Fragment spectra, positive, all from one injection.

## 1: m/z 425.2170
pic 67.055 intensité 9 "C5H7+", pic 69.034 intensité 6 "C4H5O+", pic 69.071 intensité 7 "C5H9+", pic 79.055 intensité 5 "C6H7+", pic 81.071 intensité 12 "C6H9+", pic 85.029 intensité 6 "C4H5O2+", pic 91.055 intensité 7 "C7H7+", pic 93.070 intensité 9 "C7H9+"
pic 95.086 intensité 15 "C7H11+", pic 105.070 intensité 10 "C8H9+", pic 107.050 intensité 5 "C7H7O+", pic 107.086 intensité 11 "C8H11+", pic 109.102 intensité 9 "C8H13+", pic 119.086 intensité 11 "C9H11+", pic 121.102 intensité 10 "C9H13+", pic 123.117 intensité 8 "C9H15+"
pic 131.086 intensité 5 "C10H11+", pic 133.101 intensité 9 "C10H13+", pic 137.060 intensité 24 "C8H9O2+", pic 145.101 intensité 5 "C11H13+", pic 147.117 intensité 5 "C11H15+", pic 149.060 intensité 9 "C9H9O2+", pic 151.039 intensité 100 "C8H7O3+", pic 175.148 intensité 7 "C13H19+"
pic 177.055 intensité 16 "C10H9O3+", pic 301.108 intensité 6, pic 303.196 intensité 5 "C19H27O3+", pic 407.208 intensité 10 "C22H31O7+ (H2O lost)"
Assignment: C22H33O8+; most likely C22H32O8 as [M+H]+. No structure assigned. Estimated probability 0.80. Collision energy 27.5.

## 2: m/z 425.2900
pic 55.055 intensité 32 "C4H7+", pic 67.055 intensité 87 "C5H7+", pic 69.034 intensité 36 "C4H5O+", pic 69.071 intensité 31 "C5H9+", pic 79.055 intensité 37 "C6H7+", pic 81.034 intensité 37 "C5H5O+", pic 81.071 intensité 100 "C6H9+", pic 83.086 intensité 18 "C6H11+"
pic 85.029 intensité 15 "C4H5O2+", pic 91.055 intensité 36 "C7H7+", pic 93.070 intensité 54 "C7H9+", pic 95.050 intensité 14 "C6H7O+", pic 95.086 intensité 73 "C7H11+", pic 105.070 intensité 37 "C8H9+", pic 107.086 intensité 31 "C8H11+", pic 109.102 intensité 28 "C8H13+"
pic 117.070 intensité 13 "C9H9+", pic 119.086 intensité 25 "C9H11+", pic 121.101 intensité 25 "C9H13+", pic 123.117 intensité 15 "C9H15+", pic 131.086 intensité 22 "C10H11+", pic 133.102 intensité 16 "C10H13+", pic 135.117 intensité 15 "C10H15+", pic 145.102 intensité 17 "C11H13+"
pic 161.133 intensité 15 "C12H17+", pic 371.258 intensité 23 "C24H35O3+ (3 H2O lost)", pic 389.269 intensité 21 "C24H37O4+ (2 H2O lost)", pic 407.279 intensité 15
Assignment: Ion formula C24H41O6+; adduct and structure open. Estimated probability 1.00. Collision energy 27.5.

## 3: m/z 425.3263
pic 55.055 intensité 14 "C4H7+", pic 57.071 intensité 7 "C4H9+", pic 67.055 intensité 17 "C5H7+", pic 69.071 intensité 19 "C5H9+", pic 79.055 intensité 9 "C6H7+", pic 81.071 intensité 26 "C6H9+", pic 83.086 intensité 9 "C6H11+", pic 91.055 intensité 5 "C7H7+"
pic 93.070 intensité 18 "C7H9+", pic 95.086 intensité 33 "C7H11+", pic 105.070 intensité 11 "C8H9+", pic 107.086 intensité 25 "C8H11+", pic 109.102 intensité 19 "C8H13+", pic 119.086 intensité 13 "C9H11+", pic 121.102 intensité 16 "C9H13+", pic 123.081 intensité 22 "C8H11O+"
pic 123.117 intensité 9 "C9H15+", pic 133.101 intensité 8 "C10H13+", pic 135.117 intensité 9 "C10H15+", pic 147.117 intensité 7 "C11H15+", pic 149.133 intensité 5 "C11H17+", pic 161.133 intensité 6 "C12H17+", pic 167.144 intensité 5 "C11H19O+", pic 179.143 intensité 19 "C12H19O+"
pic 277.216 intensité 7 "C18H29O2+", pic 333.279 intensité 81 "C22H37O2+ (C3H8O3 lost)", pic 351.290 intensité 17 "C22H39O3+ (C3H6O2 lost)", pic 425.326 intensité 100 "C25H45O5+ (precursor)"
Assignment: Ion formula C25H45O5+; adduct and structure open. Estimated probability 1.00. Collision energy 27.5.

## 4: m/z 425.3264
pic 55.055 intensité 13 "C4H7+", pic 57.071 intensité 5 "C4H9+", pic 67.055 intensité 15 "C5H7+", pic 69.071 intensité 19 "C5H9+", pic 79.055 intensité 9 "C6H7+", pic 81.071 intensité 25 "C6H9+", pic 83.086 intensité 7 "C6H11+", pic 91.055 intensité 6 "C7H7+"
pic 93.071 intensité 17 "C7H9+", pic 95.086 intensité 33 "C7H11+", pic 97.065 intensité 4 "C6H9O+", pic 105.070 intensité 9 "C8H9+", pic 107.086 intensité 25 "C8H11+", pic 109.065 intensité 9 "C7H9O+", pic 109.102 intensité 18 "C8H13+", pic 119.086 intensité 10 "C9H11+"
pic 121.101 intensité 16 "C9H13+", pic 123.081 intensité 26 "C8H11O+", pic 123.117 intensité 8 "C9H15+", pic 133.102 intensité 8 "C10H13+", pic 135.117 intensité 8 "C10H15+", pic 147.117 intensité 6 "C11H15+", pic 149.133 intensité 6 "C11H17+", pic 161.132 intensité 7 "C12H17+"
pic 179.143 intensité 24 "C12H19O+", pic 277.216 intensité 7 "C18H29O2+", pic 333.279 intensité 87 "C22H37O2+ (C3H8O3 lost)", pic 425.327 intensité 100 "C25H45O5+ (precursor)"
Assignment: Ion formula C25H45O5+; adduct and structure open. Class: Fatty Acyls. Estimated probability 1.00. Collision energy 27.5.

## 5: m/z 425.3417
pic 55.055 intensité 21 "C4H7+", pic 67.055 intensité 38 "C5H7+", pic 69.071 intensité 20 "C5H9+", pic 79.055 intensité 29 "C6H7+", pic 81.071 intensité 96 "C6H9+", pic 89.060 intensité 22, pic 91.055 intensité 25 "C7H7+", pic 93.071 intensité 63 "C7H9+"
pic 95.086 intensité 100 "C7H11+", pic 105.070 intensité 47 "C8H9+", pic 107.086 intensité 69 "C8H11+", pic 109.102 intensité 54 "C8H13+", pic 119.086 intensité 50 "C9H11+", pic 121.102 intensité 49 "C9H13+", pic 123.117 intensité 21 "C9H15+", pic 131.085 intensité 23 "C10H11+"
pic 133.101 intensité 38 "C10H13+", pic 135.117 intensité 36 "C10H15+", pic 145.101 intensité 31 "C11H13+", pic 147.117 intensité 32 "C11H15+", pic 149.133 intensité 36 "C11H17+", pic 159.117 intensité 32 "C12H15+", pic 161.133 intensité 26 "C12H17+", pic 163.148 intensité 22 "C12H19+"
pic 173.133 intensité 20 "C13H17+", pic 189.165 intensité 19 "C14H21+", pic 407.330 intensité 19, pic 425.337 intensité 31
Assignment: Ion formula C29H45O2+; adduct and structure open. Estimated probability 0.90. Collision energy 27.5.

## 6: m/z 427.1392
pic 91.055 intensité 3, pic 94.042 intensité 5, pic 105.070 intensité 7 "C8H9+", pic 122.037 intensité 10 "C7H6O2+•", pic 133.065 intensité 4 "C9H9O+", pic 137.060 intensité 100 "C8H9O2+", pic 146.036 intensité 3, pic 161.060 intensité 25 "C10H9O2+"
pic 191.085 intensité 3, pic 199.076 intensité 18 "C13H11O2+", pic 202.078 intensité 10, pic 203.086 intensité 12 "C16H11+", pic 219.080 intensité 5 "C16H11O+", pic 220.089 intensité 4, pic 231.081 intensité 19 "C17H11O+", pic 232.088 intensité 5
pic 248.084 intensité 12 "C17H12O2+•", pic 259.076 intensité 14 "C18H11O2+", pic 260.083 intensité 5, pic 263.107 intensité 9 "C18H15O2+", pic 276.078 intensité 8, pic 277.087 intensité 4, pic 291.102 intensité 44 "C19H15O3+", pic 292.108 intensité 5
pic 323.128 intensité 20 "C20H19O4+"
Assignment: Ion formula C23H23O8+; adduct and structure open. Estimated probability 0.93. Collision energy 27.5.

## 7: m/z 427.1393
pic 70.066 intensité 6, pic 79.055 intensité 4 "C6H7+", pic 81.071 intensité 4 "C6H9+", pic 91.055 intensité 5 "C7H7+", pic 94.042 intensité 5, pic 105.070 intensité 9 "C8H9+", pic 115.055 intensité 4, pic 122.037 intensité 10 "C7H6O2+•"
pic 131.049 intensité 4, pic 137.060 intensité 100 "C8H9O2+", pic 161.060 intensité 24 "C10H9O2+", pic 199.075 intensité 17 "C13H11O2+", pic 202.078 intensité 11 "C16H10+•", pic 203.086 intensité 16 "C16H11+", pic 219.080 intensité 6, pic 220.089 intensité 6
pic 231.081 intensité 23 "C17H11O+", pic 232.088 intensité 4, pic 247.075 intensité 5 "C17H11O2+", pic 248.083 intensité 12 "C17H12O2+•", pic 259.076 intensité 17 "C18H11O2+", pic 260.084 intensité 7, pic 263.107 intensité 13 "C18H15O2+", pic 276.078 intensité 8
pic 291.101 intensité 46 "C19H15O3+", pic 292.109 intensité 5, pic 323.128 intensité 36 "C20H19O4+"
Assignment: Ion formula C23H23O8+; adduct and structure open. Estimated probability 0.93. Collision energy 27.5.

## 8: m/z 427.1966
pic 55.019 intensité 12 "C3H3O+", pic 67.055 intensité 24 "C5H7+", pic 69.071 intensité 13 "C5H9+", pic 79.055 intensité 22 "C6H7+", pic 81.034 intensité 52 "C5H5O+", pic 81.071 intensité 30 "C6H9+", pic 91.055 intensité 23 "C7H7+", pic 93.071 intensité 27 "C7H9+"
pic 95.050 intensité 20 "C6H7O+", pic 95.086 intensité 20 "C7H11+", pic 105.070 intensité 18 "C8H9+", pic 107.050 intensité 14 "C7H7O+", pic 107.086 intensité 12 "C8H11+", pic 119.086 intensité 17 "C9H11+", pic 121.065 intensité 20 "C8H9O+", pic 129.070 intensité 12 "C10H9+"
pic 131.086 intensité 11 "C10H11+", pic 133.101 intensité 12 "C10H13+", pic 171.117 intensité 13 "C13H15+", pic 177.127 intensité 14 "C12H17O+", pic 207.138 intensité 56 "C13H19O2+", pic 261.148 intensité 20 "C16H21O3+", pic 289.143 intensité 41 "C17H21O4+", pic 307.154 intensité 45 "C17H23O5+"
pic 325.165 intensité 36 "C17H25O6+", pic 335.149 intensité 21 "C18H23O6+ (C3H8O3 lost)", pic 353.159 intensité 12 "C18H25O7+ (C3H6O2 lost)", pic 427.197 intensité 100 "C21H31O9+ (precursor)"
Assignment: Tentative composition C21H31O9+. Estimated probability 0.85. Collision energy 27.5.

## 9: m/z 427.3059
pic 55.055 intensité 42 "C4H7+", pic 57.071 intensité 25 "C4H9+", pic 67.055 intensité 69 "C5H7+", pic 69.034 intensité 27 "C4H5O+", pic 69.071 intensité 65 "C5H9+", pic 71.086 intensité 19 "C5H11+", pic 79.055 intensité 39 "C6H7+", pic 81.034 intensité 71 "C5H5O+"
pic 81.071 intensité 94 "C6H9+", pic 83.086 intensité 46 "C6H11+", pic 85.029 intensité 17 "C4H5O2+", pic 91.055 intensité 30 "C7H7+", pic 93.071 intensité 61 "C7H9+", pic 95.086 intensité 100 "C7H11+", pic 97.029 intensité 19 "C5H5O2+", pic 97.102 intensité 29 "C7H13+"
pic 105.070 intensité 31 "C8H9+", pic 107.086 intensité 39 "C8H11+", pic 109.102 intensité 40 "C8H13+", pic 119.086 intensité 24 "C9H11+", pic 121.102 intensité 44 "C9H13+", pic 123.117 intensité 19 "C9H15+", pic 133.101 intensité 18 "C10H13+", pic 135.117 intensité 34 "C10H15+"
pic 149.133 intensité 19 "C11H17+", pic 265.253 intensité 24 "C18H33O+", pic 373.274 intensité 31 "C24H37O3+ (3 H2O lost)", pic 391.285 intensité 21 "C24H39O4+ (2 H2O lost)"
Assignment: Ion formula C24H43O6+; adduct and structure open. Estimated probability 0.98. Collision energy 27.5.

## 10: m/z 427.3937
pic 55.055 intensité 10 "C4H7+", pic 67.055 intensité 30 "C5H7+", pic 69.071 intensité 24 "C5H9+", pic 79.055 intensité 11 "C6H7+", pic 81.071 intensité 54 "C6H9+", pic 83.086 intensité 11 "C6H11+", pic 93.070 intensité 21 "C7H9+", pic 95.086 intensité 100 "C7H11+"
pic 105.070 intensité 11 "C8H9+", pic 107.086 intensité 37 "C8H11+", pic 109.102 intensité 99 "C8H13+", pic 119.086 intensité 17 "C9H11+", pic 121.102 intensité 27 "C9H13+", pic 123.117 intensité 32 "C9H15+", pic 133.101 intensité 11 "C10H13+", pic 135.117 intensité 23 "C10H15+"
pic 137.133 intensité 23 "C10H17+", pic 149.133 intensité 20 "C11H17+", pic 161.133 intensité 15 "C12H17+", pic 163.148 intensité 18 "C12H19+", pic 179.143 intensité 11 "C12H19O+", pic 191.180 intensité 19 "C14H23+", pic 203.180 intensité 11 "C15H23+", pic 205.195 intensité 23 "C15H25+"
pic 214.987 intensité 13, pic 229.001 intensité 20, pic 409.385 intensité 11 "C30H49+ (H2O lost)", pic 427.396 intensité 33 "C30H51O+ (precursor)"
Assignment: C30H51O+; most likely C30H50O as [M+H]+. No structure assigned. Class: Prenol lipids. Estimated probability 0.94. Collision energy 27.5.
Possible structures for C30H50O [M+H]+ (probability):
Friedelin, CC1C(=O)CCC2C1(C)CCC1C2(C)CCC2(C)C3CC(C)(C)CCC3(C)CCC12C, p=0.48
Germanicol, CC1(C)C=C2C3CCC4C5(C)CCC(O)C(C)(C)C5CCC4(C)C3(C)CCC2(C)CC1, p=0.08
CC1C(=O)CCC2C1(C)CCC1(C)C3(C)CCC4(C)CCC(C)(C)CC4C3CCC21C, p=0.05
CC1CC(C)(C)CC2C1CCC1(C)C3CCC4(C)C(C)C(=O)CCC4C3(C)CCC21C, p=0.03
other, p=0.36

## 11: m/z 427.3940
pic 55.055 intensité 12 "C4H7+", pic 57.071 intensité 11 "C4H9+", pic 67.055 intensité 21 "C5H7+", pic 69.071 intensité 26 "C5H9+", pic 79.055 intensité 9 "C6H7+", pic 81.071 intensité 69 "C6H9+", pic 83.086 intensité 12 "C6H11+", pic 93.071 intensité 17 "C7H9+"
pic 95.086 intensité 100 "C7H11+", pic 105.070 intensité 9 "C8H9+", pic 107.086 intensité 25 "C8H11+", pic 109.102 intensité 46 "C8H13+", pic 119.086 intensité 12 "C9H11+", pic 121.102 intensité 22 "C9H13+", pic 123.117 intensité 26 "C9H15+", pic 133.101 intensité 9 "C10H13+"
pic 135.117 intensité 17 "C10H15+", pic 137.133 intensité 48 "C10H17+", pic 147.117 intensité 9 "C11H15+", pic 149.133 intensité 17 "C11H17+", pic 161.133 intensité 11 "C12H17+", pic 163.148 intensité 12 "C12H19+", pic 177.164 intensité 7 "C13H21+", pic 191.180 intensité 7 "C14H23+"
pic 205.195 intensité 6 "C15H25+", pic 259.242 intensité 6 "C19H31+", pic 409.385 intensité 15 "C30H49+ (H2O lost)", pic 427.397 intensité 29 "C30H51O+ (precursor)"
Assignment: C30H51O+; most likely C30H50O as [M+H]+. No structure assigned. Class: Prenol lipids. Estimated probability 0.94. Collision energy 27.5.
Possible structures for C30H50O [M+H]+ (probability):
Friedelin, CC1C(=O)CCC2C1(C)CCC1C2(C)CCC2(C)C3CC(C)(C)CCC3(C)CCC12C, p=0.48
Germanicol, CC1(C)C=C2C3CCC4C5(C)CCC(O)C(C)(C)C5CCC4(C)C3(C)CCC2(C)CC1, p=0.08
CC1C(=O)CCC2C1(C)CCC1(C)C3(C)CCC4(C)CCC(C)(C)CC4C3CCC21C, p=0.05
CC1CC(C)(C)CC2C1CCC1(C)C3CCC4(C)C(C)C(=O)CCC4C3(C)CCC21C, p=0.03
other, p=0.36

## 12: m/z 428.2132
pic 57.034 intensité 14 "C3H5O+", pic 69.034 intensité 22 "C4H5O+", pic 70.066 intensité 53, pic 71.020 intensité 21, pic 83.050 intensité 44 "C5H7O+", pic 84.081 intensité 30, pic 85.029 intensité 69 "C4H5O2+", pic 86.097 intensité 16
pic 97.029 intensité 21 "C5H5O2+", pic 107.050 intensité 17 "C7H7O+", pic 110.072 intensité 26, pic 111.044 intensité 51 "C6H7O2+", pic 119.049 intensité 33 "C8H7O+", pic 121.065 intensité 16 "C8H9O+", pic 125.060 intensité 42 "C7H9O2+", pic 127.039 intensité 21 "C6H7O3+"
pic 129.103 intensité 14, pic 143.070 intensité 32 "C7H11O3+", pic 145.050 intensité 17 "C6H9O4+", pic 147.045 intensité 16 "C9H7O2+", pic 149.060 intensité 27 "C9H9O2+", pic 156.077 intensité 16, pic 167.070 intensité 67 "C9H11O3+", pic 185.081 intensité 32 "C9H13O4+"
pic 199.097 intensité 36 "C10H15O4+", pic 217.107 intensité 100 "C10H17O5+", pic 249.134 intensité 24 "C11H21O6+", pic 399.036 intensité 15
Assignment: Ion formula C17H34NO11+; adduct and structure open. Class: Organooxygen compounds. Estimated probability 0.98. Collision energy 27.5.

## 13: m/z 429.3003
pic 69.071 intensité 17, pic 81.071 intensité 29 "C6H9+", pic 91.055 intensité 19 "C7H7+", pic 93.070 intensité 38 "C7H9+", pic 95.086 intensité 45 "C7H11+", pic 105.070 intensité 40 "C8H9+", pic 107.086 intensité 51 "C8H11+", pic 109.102 intensité 33 "C8H13+"
pic 119.086 intensité 42 "C9H11+", pic 121.102 intensité 40 "C9H13+", pic 133.101 intensité 47 "C10H13+", pic 135.117 intensité 37 "C10H15+", pic 143.086 intensité 17 "C11H11+", pic 145.101 intensité 24 "C11H13+", pic 147.117 intensité 21 "C11H15+", pic 149.024 intensité 40
pic 159.117 intensité 28 "C12H15+", pic 161.096 intensité 30 "C11H13O+", pic 175.112 intensité 32 "C12H15O+", pic 191.179 intensité 24 "C14H23+", pic 193.050 intensité 28, pic 201.164 intensité 18 "C15H21+", pic 203.107 intensité 31 "C13H15O2+", pic 203.180 intensité 24 "C15H23+"
pic 383.293 intensité 28, pic 393.279 intensité 76 "C27H37O2+ (2 H2O lost)", pic 411.290 intensité 75 "C27H39O3+ (H2O lost)", pic 429.301 intensité 100 "C27H41O4+ (precursor)"
Assignment: Level 3: related to the [M+H]+ ion of Platanic acid, CC(=O)C1CCC2(C(=O)O)CCC3(C)C(CCC4C5(C)CCC(O)C(C)(C)C5CCC43C)C12, with -C2H6 (-30.0470 Da). So [M+H]+ of C27H40O4. The link is tentative. Collision energy 27.5.

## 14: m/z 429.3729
pic 57.071 intensité 12 "C4H9+", pic 67.055 intensité 9 "C5H7+", pic 69.071 intensité 12 "C5H9+", pic 71.086 intensité 9 "C5H11+", pic 79.055 intensité 7 "C6H7+", pic 81.071 intensité 26 "C6H9+", pic 83.086 intensité 5 "C6H11+", pic 85.102 intensité 5 "C6H13+"
pic 93.070 intensité 8 "C7H9+", pic 95.086 intensité 25 "C7H11+", pic 97.102 intensité 6 "C7H13+", pic 105.070 intensité 5 "C8H9+", pic 107.086 intensité 9 "C8H11+", pic 109.102 intensité 12 "C8H13+", pic 121.101 intensité 6 "C9H13+", pic 123.117 intensité 5 "C9H15+"
pic 133.102 intensité 5 "C10H13+", pic 135.117 intensité 6 "C10H15+", pic 145.101 intensité 5 "C11H13+", pic 147.117 intensité 6 "C11H15+", pic 149.096 intensité 5 "C10H13O+", pic 157.101 intensité 5 "C12H13+", pic 159.117 intensité 6 "C12H15+", pic 163.112 intensité 7 "C11H15O+"
pic 165.091 intensité 27 "C10H13O2+", pic 175.112 intensité 11 "C12H15O+", pic 411.362 intensité 9 "C29H47O+ (H2O lost)", pic 429.373 intensité 100 "C29H49O2+ (precursor)"
Assignment: C29H49O2+; most likely C29H48O2 as [M+H]+. No structure assigned. Estimated probability 0.95. Collision energy 27.5.
Possible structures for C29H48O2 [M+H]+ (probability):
CCC(CCC(C)C1CCC2C3C(=O)C=C4CC(O)CCC4(C)C3CCC12C)C(C)C, p=0.46
Stigmastane-3,6-dione, CCC(CCC(C)C1CCC2C3CC(=O)C4CC(=O)CCC4(C)C3CCC12C)C(C)C, p=0.08
CCC(CCC(C)C1CCC2C3C(C=O)=C4CC(O)CCC4(C)C3CCC12C)C(C)C, p=0.04
CCC(CCC(C)C1CCC2C3C(=O)C(=O)C4CCCCC4(C)C3CCC12C)C(C)C, p=0.03
other, p=0.39

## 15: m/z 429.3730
pic 55.055 intensité 4, pic 57.071 intensité 20 "C4H9+", pic 67.055 intensité 5 "C5H7+", pic 69.071 intensité 5 "C5H9+", pic 71.086 intensité 10 "C5H11+", pic 81.071 intensité 7 "C6H9+", pic 85.102 intensité 5 "C6H13+", pic 95.086 intensité 7 "C7H11+"
pic 107.086 intensité 6 "C8H11+", pic 109.102 intensité 7 "C8H13+", pic 121.101 intensité 4 "C9H13+", pic 135.081 intensité 5 "C9H11O+", pic 137.096 intensité 9 "C9H13O+", pic 149.096 intensité 13 "C10H13O+", pic 159.117 intensité 3, pic 163.112 intensité 22 "C11H15O+"
pic 165.091 intensité 100 "C10H13O2+", pic 175.112 intensité 5 "C12H15O+", pic 177.091 intensité 12 "C11H13O2+", pic 187.112 intensité 4, pic 191.107 intensité 10 "C12H15O2+", pic 201.127 intensité 4, pic 205.122 intensité 10 "C13H17O2+", pic 219.139 intensité 5 "C14H19O2+"
pic 233.154 intensité 3, pic 429.373 intensité 36 "C29H49O2+ (precursor)"
Assignment: Ion formula C29H49O2+; adduct and structure open. Estimated probability 0.99. Collision energy 27.5.

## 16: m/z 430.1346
pic 70.066 intensité 3, pic 86.097 intensité 13, pic 91.055 intensité 15 "C7H7+", pic 119.049 intensité 28 "C8H7O+", pic 147.044 intensité 100 "C9H7O2+"
Assignment: Ion formula C18H24NO11+; adduct and structure open. Estimated probability 0.99. Collision energy 27.5.

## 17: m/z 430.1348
pic 86.097 intensité 3, pic 91.055 intensité 14 "C7H7+", pic 119.050 intensité 30 "C8H7O+", pic 147.044 intensité 100 "C9H7O2+"
Assignment: Ion formula C18H24NO11+; adduct and structure open. Estimated probability 0.99. Collision energy 27.5.

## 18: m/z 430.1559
pic 57.034 intensité 11 "C3H5O+", pic 69.034 intensité 11 "C4H5O+", pic 71.050 intensité 61 "C4H7O+", pic 73.029 intensité 4 "C3H5O2+", pic 75.045 intensité 3, pic 81.034 intensité 11 "C5H5O+", pic 83.050 intensité 12 "C5H7O+", pic 85.029 intensité 100 "C4H5O2+"
pic 87.008 intensité 12 "C3H3O3+", pic 97.029 intensité 11 "C5H5O2+", pic 99.044 intensité 4 "C5H7O2+", pic 103.040 intensité 4 "C4H7O3+", pic 105.019 intensité 19 "C3H5O4+", pic 109.029 intensité 12 "C6H5O2+", pic 111.044 intensité 12 "C6H7O2+", pic 127.039 intensité 24 "C6H7O3+"
pic 129.055 intensité 28 "C6H9O3+", pic 145.050 intensité 10 "C6H9O4+", pic 147.065 intensité 13 "C6H11O4+", pic 159.029 intensité 3, pic 164.092 intensité 9 "C6H14NO4+", pic 189.040 intensité 6 "C7H9O6+", pic 213.040 intensité 6 "C9H9O6+", pic 231.050 intensité 9 "C9H11O7+"
pic 237.075 intensité 9 "C12H13O5+", pic 249.061 intensité 3, pic 255.087 intensité 5 "C12H15O6+", pic 315.108 intensité 4
Assignment: C15H28NO13+; most likely C15H24O13 as [M+NH4]+. No structure assigned. Class: Organooxygen compounds. Estimated probability 0.98. Collision energy 27.5.
Possible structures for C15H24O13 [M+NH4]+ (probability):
CC1OC(OC2C(COC(=O)CC(=O)O)OC(O)C(O)C2O)C(O)C(O)C1O (in silico), p=0.09
CC1OC(OC2C(O)OC(COC(=O)CC(=O)O)C(O)C2O)C(O)C(O)C1O (in silico), p=0.04
other, p=0.87

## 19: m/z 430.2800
pic 69.034 intensité 3, pic 81.034 intensité 4, pic 84.045 intensité 22 "C4H6NO+", pic 96.045 intensité 20 "C5H6NO+", pic 97.029 intensité 4 "C5H5O2+", pic 98.061 intensité 11 "C5H8NO+", pic 109.029 intensité 5 "C6H5O2+", pic 126.055 intensité 28 "C6H8NO2+"
pic 138.055 intensité 100 "C7H8NO2+", pic 144.066 intensité 20 "C6H10NO3+", pic 168.066 intensité 19 "C8H10NO3+", pic 186.076 intensité 18 "C8H12NO4+", pic 204.087 intensité 4 "C8H14NO5+"
Assignment: Ion formula C22H40NO7+; adduct and structure open. Class: Organooxygen compounds. Estimated probability 0.99. Collision energy 27.5.
Possible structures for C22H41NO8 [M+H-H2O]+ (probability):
CCCCCCCCCCCC(O)CC(=O)OC1C(O)C(CO)OC(O)C1NC(C)=O, p=0.09
other, p=0.91

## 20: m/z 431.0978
pic 73.029 intensité 12 "C3H5O2+", pic 121.029 intensité 3, pic 153.018 intensité 5 "C7H5O4+", pic 287.055 intensité 100 "C15H11O6+"
Assignment: Ion formula C21H19O10+; adduct and structure open. Class: Flavonoids. Estimated probability 1.00. Collision energy 27.5.

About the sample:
Source given for the study: Arundina graminifolia
Mass spectrometer: Q Exactive
Project: Reference metabolome of Arundina graminifolia, several tissues, redundant spectra removed
